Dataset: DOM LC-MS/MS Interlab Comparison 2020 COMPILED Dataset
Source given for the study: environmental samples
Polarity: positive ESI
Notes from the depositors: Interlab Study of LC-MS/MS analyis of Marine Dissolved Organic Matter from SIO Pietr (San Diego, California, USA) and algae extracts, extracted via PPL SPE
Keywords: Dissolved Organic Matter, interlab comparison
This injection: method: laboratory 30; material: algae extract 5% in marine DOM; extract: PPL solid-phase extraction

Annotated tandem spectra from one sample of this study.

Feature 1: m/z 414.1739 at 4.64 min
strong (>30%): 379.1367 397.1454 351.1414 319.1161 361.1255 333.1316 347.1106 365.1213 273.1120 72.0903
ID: C19H28NO9+; most likely C19H24O9 as [M+NH4]+. No structure assigned. Confidence 0.97.
Annotated peaks: m/z 379.1367 C19H23O8+; m/z 365.1213 C18H21O8+; m/z 361.1255 C19H21O7+; m/z 351.1414 C18H23O7+; m/z 347.1106 C18H19O7+; m/z 333.1316 C18H21O6+; m/z 319.1161 C17H19O6+

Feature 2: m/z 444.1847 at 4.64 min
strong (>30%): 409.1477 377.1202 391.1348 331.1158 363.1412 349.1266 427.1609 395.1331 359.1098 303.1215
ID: The ion is C20H30NO10+. Confidence 1.00.
Annotated peaks: m/z 409.1477 C20H25O9+; m/z 377.1202 C19H21O8+; m/z 363.1412 C19H23O7+; m/z 359.1098 C19H19O7+; m/z 349.1266 C18H21O7+; m/z 331.1158 C18H19O6+; m/z 303.1215 C17H19O5+

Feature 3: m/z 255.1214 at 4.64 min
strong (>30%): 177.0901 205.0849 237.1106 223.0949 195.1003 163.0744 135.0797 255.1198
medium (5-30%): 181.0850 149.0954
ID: The ion is C13H19O5+. Confidence 1.00.
Annotated peaks: m/z 255.1198 C13H19O5+ precursor; m/z 237.1106 C13H17O4+; m/z 223.0949 C12H15O4+; m/z 205.0849 C12H13O3+; m/z 195.1003 C11H15O3+; m/z 181.0850 C10H13O3+; m/z 177.0901 C11H13O2+; m/z 163.0744 C10H11O2+; m/z 149.0954 C10H13O+; m/z 135.0797 C9H11O+

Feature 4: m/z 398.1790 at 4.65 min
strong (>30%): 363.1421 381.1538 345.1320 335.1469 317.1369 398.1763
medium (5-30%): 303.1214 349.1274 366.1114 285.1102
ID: C19H28NO8+; most likely C19H24O8 as [M+NH4]+. No structure assigned. Confidence 0.95.
Annotated peaks: m/z 398.1763 C19H28NO8+ precursor; m/z 363.1421 C19H23O7+; m/z 345.1320 C19H21O6+; m/z 335.1469 C18H23O6+; m/z 317.1369 C18H21O5+; m/z 303.1214 C17H19O5+; m/z 285.1102 C17H17O4+

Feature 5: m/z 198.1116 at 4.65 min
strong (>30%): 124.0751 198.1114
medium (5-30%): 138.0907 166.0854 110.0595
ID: C10H16NO3+; most likely C10H15NO3 as [M+H]+. No structure assigned. Confidence 0.73.
Annotated peaks: m/z 198.1114 C10H16NO3+ precursor; m/z 166.0854 C9H12NO2+; m/z 138.0907 C8H12NO+; m/z 124.0751 C7H10NO+; m/z 110.0595 C6H8NO+

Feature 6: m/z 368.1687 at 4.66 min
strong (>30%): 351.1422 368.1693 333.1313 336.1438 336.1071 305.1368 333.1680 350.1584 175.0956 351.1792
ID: The ion is C18H26NO7+. Confidence 1.00.
Annotated peaks: m/z 368.1693 C18H26NO7+ precursor; m/z 351.1422 C18H23O7+; m/z 350.1584 C18H24NO6+; m/z 333.1313 C18H21O6+; m/z 305.1368 C17H21O5+; m/z 175.0956 C8H15O4+

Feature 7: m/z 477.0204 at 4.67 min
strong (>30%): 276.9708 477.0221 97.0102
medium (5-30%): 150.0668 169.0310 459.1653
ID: Unassigned.

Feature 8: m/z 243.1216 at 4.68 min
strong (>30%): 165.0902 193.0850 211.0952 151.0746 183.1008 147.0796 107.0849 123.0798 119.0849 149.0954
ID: C12H19O5+; most likely C12H18O5 as [M+H]+. No structure assigned. Confidence 0.94.
Annotated peaks: m/z 211.0952 C11H15O4+; m/z 193.0850 C11H13O3+; m/z 183.1008 C10H15O3+; m/z 165.0902 C10H13O2+; m/z 151.0746 C9H11O2+; m/z 149.0954 C10H13O+; m/z 147.0796 C10H11O+; m/z 123.0798 C8H11O+; m/z 119.0849 C9H11+; m/z 107.0849 C8H11+

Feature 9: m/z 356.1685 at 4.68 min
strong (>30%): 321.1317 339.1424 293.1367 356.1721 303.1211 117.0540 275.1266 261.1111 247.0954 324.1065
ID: The ion is C17H26NO7+. Confidence 1.00.
Annotated peaks: m/z 356.1721 C17H26NO7+ precursor; m/z 339.1424 C17H23O7+; m/z 321.1317 C17H21O6+; m/z 303.1211 C17H19O5+; m/z 293.1367 C16H21O5+; m/z 275.1266 C16H19O4+; m/z 261.1111 C15H17O4+; m/z 247.0954 C14H15O4+; m/z 117.0540 C5H9O3+

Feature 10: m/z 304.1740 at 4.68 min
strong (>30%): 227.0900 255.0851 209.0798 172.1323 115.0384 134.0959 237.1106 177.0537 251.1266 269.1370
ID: The ion is C14H26NO6+. Confidence 0.99.
Annotated peaks: m/z 269.1370 C14H21O5+; m/z 251.1266 C14H19O4+; m/z 237.1106 C13H17O4+; m/z 227.0900 C11H15O5+; m/z 209.0798 C11H13O4+; m/z 172.1323 C9H18NO2+; m/z 115.0384 C5H7O3+

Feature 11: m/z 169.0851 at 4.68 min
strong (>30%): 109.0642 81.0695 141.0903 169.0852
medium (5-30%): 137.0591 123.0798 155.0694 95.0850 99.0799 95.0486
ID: The ion is C9H13O3+. Confidence 1.00.
Annotated peaks: m/z 169.0852 C9H13O3+ precursor; m/z 155.0694 C8H11O3+; m/z 141.0903 C8H13O2+; m/z 137.0591 C8H9O2+; m/z 123.0798 C8H11O+; m/z 109.0642 C7H9O+; m/z 99.0799 C6H11O+; m/z 95.0850 C7H11+; m/z 95.0486 C6H7O+; m/z 81.0695 C6H9+

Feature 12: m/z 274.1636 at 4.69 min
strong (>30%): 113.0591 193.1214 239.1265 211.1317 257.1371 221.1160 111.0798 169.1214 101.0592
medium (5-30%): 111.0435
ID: The ion is C13H24NO5+. Confidence 1.00.
Annotated peaks: m/z 257.1371 C13H21O5+; m/z 239.1265 C13H19O4+; m/z 221.1160 C13H17O3+; m/z 211.1317 C12H19O3+; m/z 193.1214 C12H17O2+; m/z 169.1214 C10H17O2+; m/z 113.0591 C6H9O2+; m/z 111.0798 C7H11O+; m/z 111.0435 C6H7O2+; m/z 101.0592 C5H9O2+
